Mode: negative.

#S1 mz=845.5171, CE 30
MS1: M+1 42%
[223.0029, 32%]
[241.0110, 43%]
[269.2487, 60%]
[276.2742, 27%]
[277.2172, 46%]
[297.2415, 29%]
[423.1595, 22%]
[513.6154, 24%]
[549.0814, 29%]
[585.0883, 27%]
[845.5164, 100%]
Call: Head-group and chain ions give phosphatidylinositol: PI 17:0_18:3, C44H79O13P, [M-H]-. Elutes at 592 s.

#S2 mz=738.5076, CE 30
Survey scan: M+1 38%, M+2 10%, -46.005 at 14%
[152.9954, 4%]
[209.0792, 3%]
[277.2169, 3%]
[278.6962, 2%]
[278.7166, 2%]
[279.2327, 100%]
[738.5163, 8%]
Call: Ion formula C41H73NO8P-; adduct and structure open. Confidence 1.00. Elutes at 534 s.

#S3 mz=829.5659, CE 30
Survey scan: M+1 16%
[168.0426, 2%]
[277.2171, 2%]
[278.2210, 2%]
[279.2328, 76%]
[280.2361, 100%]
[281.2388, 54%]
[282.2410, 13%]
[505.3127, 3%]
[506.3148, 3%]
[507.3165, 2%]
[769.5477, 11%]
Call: No annotation. Elutes at 634 s.

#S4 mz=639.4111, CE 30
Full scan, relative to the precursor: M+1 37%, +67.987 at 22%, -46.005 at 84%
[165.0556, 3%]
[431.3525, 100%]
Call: Ion formula C35H59O10-; adduct and structure open. Confidence 0.99. Elutes at 533 s.

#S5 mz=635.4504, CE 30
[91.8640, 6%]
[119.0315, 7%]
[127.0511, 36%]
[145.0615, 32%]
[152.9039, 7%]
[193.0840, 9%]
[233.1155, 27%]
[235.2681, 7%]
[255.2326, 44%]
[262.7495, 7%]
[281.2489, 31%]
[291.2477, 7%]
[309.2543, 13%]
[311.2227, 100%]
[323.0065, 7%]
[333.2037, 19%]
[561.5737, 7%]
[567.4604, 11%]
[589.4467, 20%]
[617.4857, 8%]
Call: Ion formula C35H64NaO8-; adduct and structure open. This ion alone may not settle the call. Confidence 0.92. Elutes at 551 s.

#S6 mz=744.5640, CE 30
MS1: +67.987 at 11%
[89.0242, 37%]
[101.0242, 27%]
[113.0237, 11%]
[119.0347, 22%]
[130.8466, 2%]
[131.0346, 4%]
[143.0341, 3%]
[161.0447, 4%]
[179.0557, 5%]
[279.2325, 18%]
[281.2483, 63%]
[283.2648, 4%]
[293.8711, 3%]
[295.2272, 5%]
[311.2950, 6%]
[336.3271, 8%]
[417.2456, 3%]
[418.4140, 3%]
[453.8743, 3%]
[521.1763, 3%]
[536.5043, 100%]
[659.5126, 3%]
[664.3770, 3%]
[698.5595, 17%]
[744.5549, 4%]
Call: Ion formula C41H78NO10-; adduct and structure open. Likely class: Sphingolipids. Confidence 1.00. Elutes at 649 s.

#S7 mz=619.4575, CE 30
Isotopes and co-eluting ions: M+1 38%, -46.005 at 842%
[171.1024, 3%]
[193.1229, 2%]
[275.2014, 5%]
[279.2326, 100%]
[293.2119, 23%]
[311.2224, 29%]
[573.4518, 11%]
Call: Ion formula C37H63O7-; adduct and structure open. Likely class: Fatty Acyls. This ion alone may not settle the call. Confidence 0.98. Elutes at 595 s.

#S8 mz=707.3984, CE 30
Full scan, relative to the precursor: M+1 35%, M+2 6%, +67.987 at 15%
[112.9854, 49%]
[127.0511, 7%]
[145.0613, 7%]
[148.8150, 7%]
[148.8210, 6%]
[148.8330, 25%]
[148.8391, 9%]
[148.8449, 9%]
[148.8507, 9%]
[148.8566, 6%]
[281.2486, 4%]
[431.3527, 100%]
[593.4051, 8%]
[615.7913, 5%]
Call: Ion formula C36H60NaO12-; adduct and structure open. This ion alone may not settle the call. Confidence 0.97. Elutes at 535 s.

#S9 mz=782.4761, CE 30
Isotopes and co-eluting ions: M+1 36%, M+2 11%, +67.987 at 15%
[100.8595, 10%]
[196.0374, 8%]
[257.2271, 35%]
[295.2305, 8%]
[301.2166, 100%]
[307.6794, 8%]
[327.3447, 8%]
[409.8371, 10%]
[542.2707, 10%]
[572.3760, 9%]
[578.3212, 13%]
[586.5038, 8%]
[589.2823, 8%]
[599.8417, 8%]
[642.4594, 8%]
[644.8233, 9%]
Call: Fragments are those of a phosphatidylethanolamine. Mass fits PE 20:5_20:5, C45H70NO8P, as [M-H]-. Chain lengths come from the fragments; sn-positions and double-bond positions are open. Elutes at 537 s.

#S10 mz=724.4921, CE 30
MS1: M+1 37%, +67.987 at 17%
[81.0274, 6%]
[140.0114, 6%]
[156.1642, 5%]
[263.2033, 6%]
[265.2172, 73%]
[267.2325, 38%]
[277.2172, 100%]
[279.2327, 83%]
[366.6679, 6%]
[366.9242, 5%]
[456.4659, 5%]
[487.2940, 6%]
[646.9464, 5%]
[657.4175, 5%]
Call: phosphatidylethanolamine; PE 35:4; C40H72NO8P; [M-H]-. Elutes at 606 s.

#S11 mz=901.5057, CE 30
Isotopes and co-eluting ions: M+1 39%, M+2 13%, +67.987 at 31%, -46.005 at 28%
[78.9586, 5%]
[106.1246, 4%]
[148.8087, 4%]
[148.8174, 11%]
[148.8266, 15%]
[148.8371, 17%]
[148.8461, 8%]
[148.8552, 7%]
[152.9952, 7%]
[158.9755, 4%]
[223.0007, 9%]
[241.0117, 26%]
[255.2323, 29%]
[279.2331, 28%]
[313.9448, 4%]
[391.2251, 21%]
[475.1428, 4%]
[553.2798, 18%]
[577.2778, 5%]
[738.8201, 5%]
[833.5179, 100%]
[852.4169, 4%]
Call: Ion formula C44H79NaO15P-; adduct and structure open. This ion alone may not settle the call. Confidence 0.98. Elutes at 594 s.

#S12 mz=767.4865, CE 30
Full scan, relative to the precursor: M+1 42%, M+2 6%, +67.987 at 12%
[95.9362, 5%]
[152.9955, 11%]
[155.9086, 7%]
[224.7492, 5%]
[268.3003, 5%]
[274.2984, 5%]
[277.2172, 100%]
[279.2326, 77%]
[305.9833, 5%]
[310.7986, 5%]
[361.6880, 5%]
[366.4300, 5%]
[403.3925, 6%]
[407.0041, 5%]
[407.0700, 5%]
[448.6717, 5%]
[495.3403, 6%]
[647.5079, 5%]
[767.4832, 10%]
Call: Lipid: PG 18:2_18:3 (C42H73O10P, [M-H]-). Elutes at 542 s.

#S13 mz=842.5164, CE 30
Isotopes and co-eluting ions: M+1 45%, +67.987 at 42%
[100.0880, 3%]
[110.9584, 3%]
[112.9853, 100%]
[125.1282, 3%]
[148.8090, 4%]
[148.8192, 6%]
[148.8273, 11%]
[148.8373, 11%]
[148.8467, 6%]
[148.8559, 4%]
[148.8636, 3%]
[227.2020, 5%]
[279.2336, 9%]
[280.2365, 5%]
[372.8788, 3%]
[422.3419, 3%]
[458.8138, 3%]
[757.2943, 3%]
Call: Ion formula C42H78NNaO12P-; adduct and structure open. This ion alone may not settle the call. Confidence 0.91. Elutes at 615 s.

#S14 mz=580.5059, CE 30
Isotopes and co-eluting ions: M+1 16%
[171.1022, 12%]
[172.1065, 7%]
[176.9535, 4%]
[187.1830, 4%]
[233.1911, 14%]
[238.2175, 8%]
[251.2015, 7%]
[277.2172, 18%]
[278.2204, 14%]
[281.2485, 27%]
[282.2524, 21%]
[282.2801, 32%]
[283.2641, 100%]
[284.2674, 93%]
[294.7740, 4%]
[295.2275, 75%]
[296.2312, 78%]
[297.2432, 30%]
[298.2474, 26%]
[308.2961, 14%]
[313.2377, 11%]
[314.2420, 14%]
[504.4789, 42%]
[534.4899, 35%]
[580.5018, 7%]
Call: Not annotated. Elutes at 663 s.

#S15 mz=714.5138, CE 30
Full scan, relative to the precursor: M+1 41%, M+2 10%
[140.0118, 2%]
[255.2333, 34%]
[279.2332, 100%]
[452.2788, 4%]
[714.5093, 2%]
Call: Ion C39H73NO8P-, likely [M-H]- of C39H74NO8P; structure open. Likely class: Glycerophospholipids. Confidence 0.99. Elutes at 660 s.

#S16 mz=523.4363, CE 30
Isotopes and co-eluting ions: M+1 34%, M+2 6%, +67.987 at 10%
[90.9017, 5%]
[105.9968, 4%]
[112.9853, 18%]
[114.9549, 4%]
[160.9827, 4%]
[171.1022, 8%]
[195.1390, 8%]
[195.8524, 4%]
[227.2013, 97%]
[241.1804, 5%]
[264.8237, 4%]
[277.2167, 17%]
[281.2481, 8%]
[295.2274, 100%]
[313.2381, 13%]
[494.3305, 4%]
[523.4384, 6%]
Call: Tentative composition C32H59O5-. Confidence 0.89. Elutes at 549 s.

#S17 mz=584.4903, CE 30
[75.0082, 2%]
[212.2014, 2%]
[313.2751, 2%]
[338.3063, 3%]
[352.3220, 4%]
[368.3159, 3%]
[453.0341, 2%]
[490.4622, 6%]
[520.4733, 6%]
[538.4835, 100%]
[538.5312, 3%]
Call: Ion formula C34H66NO6-; adduct and structure open. Confidence 1.00. Elutes at 651 s.

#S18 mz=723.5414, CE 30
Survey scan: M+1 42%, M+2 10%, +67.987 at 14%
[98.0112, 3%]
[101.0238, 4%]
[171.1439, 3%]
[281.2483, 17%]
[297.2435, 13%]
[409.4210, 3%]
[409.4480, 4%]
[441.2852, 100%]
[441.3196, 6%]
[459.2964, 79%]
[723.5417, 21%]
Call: Tentative composition C42H75O9-. Confidence 0.85. Elutes at 552 s.

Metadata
Sample origin: Helicoverpa armigera
Mass spectrometer: Thermo Fusion Tribrid Orbitrap
Run details: medium: artificial diet; treatment: artificial diet with rCanPI-7 protease inhibitor; material: whole larvae; time: early response (0.5-6 h); method: negative mode; sample source: Early
Study: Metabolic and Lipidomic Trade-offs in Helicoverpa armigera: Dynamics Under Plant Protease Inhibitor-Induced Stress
